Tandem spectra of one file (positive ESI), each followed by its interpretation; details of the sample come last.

{"id": "S1", "prec_mz": 684.4767, "charge_state": "1+", "ions": [[543.4380, 13], [495.4402, 100, "C31H59O4+ (loss of C3H12NO6P)"], [164.0082, 34], [123.1166, 11, "C9H15+"], [120.9660, 28], [109.1011, 15, "C8H13+"], [97.1012, 19, "C7H13+"], [95.0854, 19, "C7H11+"], [83.0856, 14, "C6H11+"], [81.0700, 17, "C6H9+"]]}
Result: Fragments are those of a phosphatidylglycerol (or its isomer BMP). Mass fits PG 28:0, C34H67O10P, as [M+NH4]+. Sum composition; the individual chains are not resolved. It comes off at 7.7 min.

{"id": "S2", "prec_mz": 676.4912, "charge_state": "1+", "ions": [[535.4716, 100, "C34H63O4+ (loss of C2H8NO4P)"], [135.1167, 6, "C10H15+"], [123.1166, 6, "C9H15+"], [121.1009, 7, "C9H13+"], [109.1010, 11, "C8H13+"], [97.1013, 11, "C7H13+"], [95.0855, 26, "C7H11+"], [85.1012, 5, "C6H13+"], [83.0855, 12, "C6H11+"], [81.0700, 23, "C6H9+"]]}
Result: [M+H]+ of PE 31:1, C36H70NO8P (rule-based lipid annotation). It comes off at 7.7 min.

{"id": "S3", "prec_mz": 664.4894, "charge_state": "1+", "ions": [[523.4710, 100, "C33H63O4+ (loss of C2H8NO4P)"], [268.2622, 5, "C17H34NO+"], [137.1324, 6, "C10H17+"], [123.1166, 10, "C9H15+"], [109.1012, 15, "C8H13+"], [97.1012, 10, "C7H13+"], [95.0855, 27, "C7H11+"], [85.1012, 7, "C6H13+"], [83.0856, 11, "C6H11+"], [81.0700, 21, "C6H9+"]]}
Result: Fragments are those of a phosphatidylethanolamine. Mass fits PE 30:0, C35H70NO8P, as [M+H]+. It comes off at 7.7 min.

{"id": "S4", "prec_mz": 636.4623, "charge_state": "1+", "ions": [[495.4410, 100, "C31H59O4+ (loss of C2H8NO4P)"], [271.2478, 9], [270.2421, 11, "C16H32NO2+"], [123.1167, 11, "C9H15+"], [109.1011, 16, "C8H13+"], [97.1011, 14, "C7H13+"], [95.0854, 20, "C7H11+"], [85.1012, 7, "C6H13+"], [83.0856, 12, "C6H11+"], [81.0700, 14, "C6H9+"]]}
Result: Fragments are those of a phosphatidylethanolamine. Mass fits PE 28:0, C33H66NO8P, as [M+H]+. Sum composition; the individual chains are not resolved. It comes off at 7.7 min.

{"id": "S5", "prec_mz": 495.4401, "charge_state": "1+", "ions": [[495.4406, 100, "precursor"], [137.1325, 6, "C10H17+"], [123.1167, 31, "C9H15+"], [111.1168, 10, "C8H15+"], [109.1012, 35, "C8H13+"], [97.1011, 35, "C7H13+"], [95.0855, 60, "C7H11+"], [85.1013, 19, "C6H13+"], [83.0856, 35, "C6H11+"], [81.0700, 48, "C6H9+"]]}
Result: Tentative composition C31H59O4+. It comes off at 7.7 min.

{"id": "S6", "prec_mz": 738.5300, "charge_state": "1+", "ions": [[549.4870, 100, "C35H65O4+ (loss of C3H12NO6P)"], [299.2564, 9, "C18H35O3+"], [123.1164, 9, "C9H15+"], [121.1010, 6, "C9H13+"], [111.1167, 9, "C8H15+"], [109.1011, 17, "C8H13+"], [97.1010, 13, "C7H13+"], [95.0854, 32, "C7H11+"], [83.0856, 12, "C6H11+"], [81.0700, 20, "C6H9+"]]}
Result: Level 3: PG 32:1 | C38H73O10P | [M+NH4]+. It comes off at 7.7 min.

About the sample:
Organism: Bacillus cereus
Instrument: Q Exactive
Study design: Bacillus cereus AH187 wild type and mutant strains were grown on solid LB medium for 48 h. The design compares mutants with the wild type by untargeted mass spectrometry.
Preparation in this study: Solid LB culture, 48 h; LC-MS/MS on a Q Exactive.
Run details: genotype: cesPT mutant; strain: AH187; time: 48 h; medium: LB agar
Study: Baccereus
